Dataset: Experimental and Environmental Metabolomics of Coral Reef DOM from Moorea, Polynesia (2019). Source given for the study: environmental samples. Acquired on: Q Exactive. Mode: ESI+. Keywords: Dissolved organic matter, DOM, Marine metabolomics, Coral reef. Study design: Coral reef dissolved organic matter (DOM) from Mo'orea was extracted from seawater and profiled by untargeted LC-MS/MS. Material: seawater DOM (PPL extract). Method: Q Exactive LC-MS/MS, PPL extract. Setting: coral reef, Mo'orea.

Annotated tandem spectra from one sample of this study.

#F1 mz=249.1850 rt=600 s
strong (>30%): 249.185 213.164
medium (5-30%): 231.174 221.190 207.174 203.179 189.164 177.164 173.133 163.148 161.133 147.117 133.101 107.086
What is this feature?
Ion formula C16H25O2+; adduct and structure open.
Annotated peaks: 249.185: C16H25O2+ precursor; 231.174: C16H23O+ (H2O lost); 221.190: C15H25O+ (CO lost); 213.164: C16H21+ (2 H2O lost); 207.174: C14H23O+ (C2H2O lost); 203.179: C15H23+ (CH2O2 lost); 189.164: C14H21+ (C2H4O2 lost); 177.164: C13H21+ (C3H4O2 lost); 173.133: C13H17+ (C3H8O2 lost); 163.148: C12H19+ (C4H6O2 lost); 161.133: C12H17+ (C4H8O2 lost); 147.117: C11H15+; 133.101: C10H13+; 107.086: C8H11+

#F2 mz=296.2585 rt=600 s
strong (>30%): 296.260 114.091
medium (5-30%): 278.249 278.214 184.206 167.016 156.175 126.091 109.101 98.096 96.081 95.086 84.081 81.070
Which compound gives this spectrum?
Ion formula C18H34NO2+; adduct and structure open.
Annotated peaks: 296.260: C18H34NO2+ precursor; 184.206: C12H26N+; 156.175: C10H22N+; 126.091: C7H12NO+; 114.091: C6H12NO+; 109.101: C8H13+; 98.096: C6H12N+; 96.081: C6H10N+; 95.086: C7H11+; 84.081: C5H10N+; 81.070: C6H9+

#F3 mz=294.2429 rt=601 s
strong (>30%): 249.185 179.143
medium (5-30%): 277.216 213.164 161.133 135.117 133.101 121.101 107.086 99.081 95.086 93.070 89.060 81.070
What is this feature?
Ion formula C18H32NO2+; adduct and structure open.
Annotated peaks: 277.216: C18H29O2+ (NH3 lost); 249.185: C16H25O2+ (C2H7N lost); 213.164: C16H21+ (C2H11NO2 lost); 179.143: C12H19O+; 161.133: C12H17+; 135.117: C10H15+; 133.101: C10H13+; 121.101: C9H13+; 107.086: C8H11+; 99.081: C6H11O+; 95.086: C7H11+; 93.070: C7H9+; 81.070: C6H9+

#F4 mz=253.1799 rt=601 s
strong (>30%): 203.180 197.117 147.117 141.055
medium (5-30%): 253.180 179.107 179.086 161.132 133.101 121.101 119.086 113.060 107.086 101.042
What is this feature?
Ion C15H25O3+, likely [M+H]+ of C15H24O3; structure open.
Annotated peaks: 253.180: C15H25O3+ precursor; 197.117: C11H17O3+ (C4H8 lost); 179.107: C11H15O2+ (C4H10O lost); 161.132: C12H17+ (C3H8O3 lost); 147.117: C11H15+; 141.055: C7H9O3+; 133.101: C10H13+; 121.101: C9H13+; 119.086: C9H11+; 113.060: C6H9O2+; 107.086: C8H11+

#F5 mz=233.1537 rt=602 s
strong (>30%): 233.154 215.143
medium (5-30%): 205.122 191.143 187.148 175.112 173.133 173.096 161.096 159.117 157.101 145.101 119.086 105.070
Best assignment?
Ion formula C15H21O2+; adduct and structure open.
Annotated peaks: 233.154: C15H21O2+ precursor; 215.143: C15H19O+ (H2O lost); 205.122: C13H17O2+ (C2H4 lost); 191.143: C13H19O+ (C2H2O lost); 187.148: C14H19+ (CH2O2 lost); 175.112: C12H15O+ (C3H6O lost); 173.133: C13H17+ (C2H4O2 lost); 173.096: C12H13O+ (C3H8O lost); 161.096: C11H13O+ (C4H8O lost); 159.117: C12H15+ (C3H6O2 lost); 157.101: C12H13+ (C3H8O2 lost); 145.101: C11H13+ (C4H8O2 lost); 119.086: C9H11+; 105.070: C8H9+

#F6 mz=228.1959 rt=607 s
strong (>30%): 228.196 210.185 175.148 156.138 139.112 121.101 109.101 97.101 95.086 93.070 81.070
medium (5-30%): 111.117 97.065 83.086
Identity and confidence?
Ion formula C13H26NO2+; adduct and structure open.
Annotated peaks: 228.196: C13H26NO2+ precursor; 210.185: C13H24NO+ (H2O lost); 175.148: C13H19+ (2 H2O + NH3 lost); 156.138: C9H18NO+ (C4H8O lost); 139.112: C9H15O+ (C4H11NO lost); 121.101: C9H13+; 111.117: C8H15+; 109.101: C8H13+; 97.101: C7H13+; 97.065: C6H9O+; 95.086: C7H11+; 93.070: C7H9+; 83.086: C6H11+; 81.070: C6H9+

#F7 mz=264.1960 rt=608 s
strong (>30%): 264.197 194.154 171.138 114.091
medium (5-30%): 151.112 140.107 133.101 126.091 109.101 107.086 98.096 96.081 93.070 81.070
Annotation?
Ion formula C16H26NO2+; adduct and structure open.
Annotated peaks: 264.197: C16H26NO2+ precursor; 194.154: C12H20NO+ (C4H6O lost); 171.138: C10H19O2+ (C6H7N lost); 151.112: C10H15O+; 140.107: C8H14NO+; 133.101: C10H13+; 126.091: C7H12NO+; 114.091: C6H12NO+; 109.101: C8H13+; 107.086: C8H11+; 98.096: C6H12N+; 96.081: C6H10N+; 93.070: C7H9+; 81.070: C6H9+

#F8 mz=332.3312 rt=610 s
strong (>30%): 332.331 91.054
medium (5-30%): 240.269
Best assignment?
Ion formula C23H42N+; adduct and structure open. Likely class: Benzene and substituted derivatives.
Annotated peaks: 332.331: C23H42N+ precursor; 240.269: C16H34N+ (C7H8 lost); 91.054: C7H7+

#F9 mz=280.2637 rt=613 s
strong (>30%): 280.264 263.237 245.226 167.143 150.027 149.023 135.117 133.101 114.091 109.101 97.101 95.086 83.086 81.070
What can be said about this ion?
Ion formula C18H34NO+; adduct and structure open.
Annotated peaks: 280.264: C18H34NO+ precursor; 263.237: C18H31O+ (NH3 lost); 245.226: C18H29+ (H2O + NH3 lost); 167.143: C11H19O+; 135.117: C10H15+; 133.101: C10H13+; 114.091: C6H12NO+; 109.101: C8H13+; 97.101: C7H13+; 95.086: C7H11+; 83.086: C6H11+; 81.070: C6H9+

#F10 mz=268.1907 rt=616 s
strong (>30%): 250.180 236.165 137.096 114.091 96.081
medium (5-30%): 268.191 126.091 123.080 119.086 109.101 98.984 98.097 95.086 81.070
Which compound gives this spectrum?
Ion formula C15H26NO3+; adduct and structure open.
Annotated peaks: 268.191: C15H26NO3+ precursor; 250.180: C15H24NO2+ (H2O lost); 236.165: C14H22NO2+ (CH4O lost); 137.096: C9H13O+; 126.091: C7H12NO+; 123.080: C8H11O+; 119.086: C9H11+; 114.091: C6H12NO+; 109.101: C8H13+; 98.097: C6H12N+; 96.081: C6H10N+; 95.086: C7H11+; 81.070: C6H9+
Chance of each structure for C15H25NO3 [M+H]+: 2-[1-[(2-oxoazepan-1-yl)methyl]cyclohexyl]acetic acid, O=C(O)CC1(CN2CCCCCC2=O)CCCCC1: 0.24; something else: 0.76

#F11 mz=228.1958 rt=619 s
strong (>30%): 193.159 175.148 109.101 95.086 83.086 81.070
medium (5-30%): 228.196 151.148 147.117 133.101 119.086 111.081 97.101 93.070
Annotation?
Ion formula C13H26NO2+; adduct and structure open. Likely class: Fatty Acyls.
Annotated peaks: 228.196: C13H26NO2+ precursor; 193.159: C13H21O+ (H2O + NH3 lost); 175.148: C13H19+ (2 H2O + NH3 lost); 151.148: C11H19+ (C2H7NO2 lost); 147.117: C11H15+ (C2H11NO2 lost); 133.101: C10H13+ (C3H13NO2 lost); 119.086: C9H11+; 111.081: C7H11O+; 109.101: C8H13+; 97.101: C7H13+; 95.086: C7H11+; 93.070: C7H9+; 83.086: C6H11+; 81.070: C6H9+

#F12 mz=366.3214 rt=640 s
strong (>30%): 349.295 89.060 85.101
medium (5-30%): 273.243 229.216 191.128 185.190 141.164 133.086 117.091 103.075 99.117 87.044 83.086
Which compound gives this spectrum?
Ion C19H44NO5+, likely [M+NH4]+ of C19H40O5; structure open. Likely class: Organooxygen compounds.
Annotated peaks: 349.295: C19H41O5+ (NH3 lost); 273.243: C16H33O3+ (C3H11NO2 lost); 191.128: C9H19O4+; 185.190: C12H25O+; 141.164: C10H21+; 117.091: C6H13O2+; 103.075: C5H11O2+; 99.117: C7H15+; 87.044: C4H7O2+; 85.101: C6H13+; 83.086: C6H11+
